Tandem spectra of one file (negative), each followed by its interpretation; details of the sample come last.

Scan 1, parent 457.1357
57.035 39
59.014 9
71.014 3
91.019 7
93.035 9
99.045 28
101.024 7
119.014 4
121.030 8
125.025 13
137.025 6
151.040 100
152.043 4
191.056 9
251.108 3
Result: Ion C20H25O12-, likely [M-H]- of C20H26O12; structure open. Energy setting: 27.5.
Assigned peaks: m/z 57.035 C3H5O-; m/z 59.014 C2H3O2-; m/z 93.035 C6H5O-; m/z 99.045 C5H7O2-; m/z 101.024 C4H5O3-; m/z 121.030 C7H5O2-; m/z 125.025 C6H5O3-; m/z 137.025 C7H5O3-; m/z 151.040 C8H7O3-; m/z 191.056 C7H11O6-

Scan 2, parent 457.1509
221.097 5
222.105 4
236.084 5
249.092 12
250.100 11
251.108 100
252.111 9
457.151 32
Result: Ion C24H25O9-, likely [M-H]- of C24H26O9; structure open. Energy setting: 27.5.
Assigned peaks: m/z 221.097 C16H13O-; m/z 249.092 C17H13O2-; m/z 250.100 C17H14O2-•; m/z 251.108 C17H15O2-; m/z 457.151 C24H25O9- precursor

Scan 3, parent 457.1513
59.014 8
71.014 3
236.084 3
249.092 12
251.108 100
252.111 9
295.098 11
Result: Ion C24H25O9-, likely [M-H]- of C24H26O9; structure open. Energy setting: 27.5.
Assigned peaks: m/z 59.014 C2H3O2-; m/z 249.092 C17H13O2-; m/z 251.108 C17H15O2-; m/z 295.098 C18H15O4-

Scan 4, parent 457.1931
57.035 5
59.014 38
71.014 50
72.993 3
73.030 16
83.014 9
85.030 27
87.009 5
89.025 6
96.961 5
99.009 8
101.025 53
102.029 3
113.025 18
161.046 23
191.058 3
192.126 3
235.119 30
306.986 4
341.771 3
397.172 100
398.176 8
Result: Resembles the [M+CH3COO]- spectrum of Trehalose (OCC1OC(OC2OC(CO)C(O)C(O)C2O)C(O)C(O)C1O, m/z 401.1301); the precursor differs by +C4H8. That gives C16H30O11 ([M+CH3COO]-). Treat the relationship as a lead only. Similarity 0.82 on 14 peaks. Energy setting: 27.5.
Assigned peaks: m/z 57.035 C3H5O-; m/z 59.014 C2H3O2-; m/z 71.014 C3H3O2-; m/z 73.030 C3H5O2-; m/z 83.014 C4H3O2-; m/z 85.030 C4H5O2-; m/z 87.009 C3H3O3-; m/z 89.025 C3H5O3-; m/z 101.025 C4H5O3-; m/z 113.025 C5H5O3-; m/z 161.046 C6H9O5-; m/z 235.119 C10H19O6-; m/z 397.172 C16H29O11- loss of C2H4O2

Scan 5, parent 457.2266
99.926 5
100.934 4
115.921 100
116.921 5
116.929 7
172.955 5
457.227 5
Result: Unknown. Energy setting: 27.5.

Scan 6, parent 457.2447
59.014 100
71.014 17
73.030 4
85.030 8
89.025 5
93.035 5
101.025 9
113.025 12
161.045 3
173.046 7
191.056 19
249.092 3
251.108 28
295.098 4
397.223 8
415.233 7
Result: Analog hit: a known compound | CC1=CC2C(CC1OC1OC(CO)C(O)C(O)C1O)C(C)CC(=O)C2C(C)C | [M+HCOO]- | delta +14.0157 | +CH2. Formula C22H36O7, [M+HCOO]-. The link is tentative. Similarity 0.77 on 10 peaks. Energy setting: 27.5.
Assigned peaks: m/z 59.014 C2H3O2-; m/z 71.014 C3H3O2-; m/z 73.030 C3H5O2-; m/z 85.030 C4H5O2-; m/z 89.025 C3H5O3-; m/z 101.025 C4H5O3-; m/z 113.025 C5H5O3-; m/z 161.045 C6H9O5-; m/z 173.046 C7H9O5-; m/z 397.223 C21H33O7- loss of C2H4O2

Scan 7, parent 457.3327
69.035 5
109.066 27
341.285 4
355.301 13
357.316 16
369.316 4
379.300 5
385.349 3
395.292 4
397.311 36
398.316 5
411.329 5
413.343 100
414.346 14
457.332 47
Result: The ion is C29H45O4-. Likely class: Steroids and steroid derivatives. Energy setting: 27.5.
Assigned peaks: m/z 69.035 C4H5O-; m/z 109.066 C7H9O-; m/z 355.301 C25H39O-; m/z 357.316 C25H41O-; m/z 397.311 C27H41O2- loss of C2H4O2; m/z 413.343 C28H45O2- loss of CO2; m/z 457.332 C29H45O4- precursor

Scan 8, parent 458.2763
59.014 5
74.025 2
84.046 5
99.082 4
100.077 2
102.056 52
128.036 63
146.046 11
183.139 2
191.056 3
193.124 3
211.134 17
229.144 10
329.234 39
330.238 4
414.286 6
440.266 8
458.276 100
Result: The ion is C23H40NO8-. Likely class: Carboxylic acids and derivatives. Energy setting: 27.5.
Assigned peaks: m/z 59.014 C2H3O2-; m/z 84.046 C4H6NO-; m/z 99.082 C6H11O-; m/z 102.056 C4H8NO2-; m/z 128.036 C5H6NO3-; m/z 146.046 C5H8NO4-; m/z 191.056 C7H11O6-; m/z 193.124 C12H17O2-; m/z 211.134 C12H19O3-; m/z 229.144 C12H21O4-; m/z 329.234 C18H33O5-; m/z 414.286 C22H40NO6- loss of CO2; m/z 440.266 C23H38NO7- loss of H2O; m/z 458.276 C23H40NO8- precursor

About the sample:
Study organism: Juncus setchuensis
Acquired on: Q Exactive
Dataset: Reference metabolome of Juncus setchuensis, several tissues, redundant spectra removed
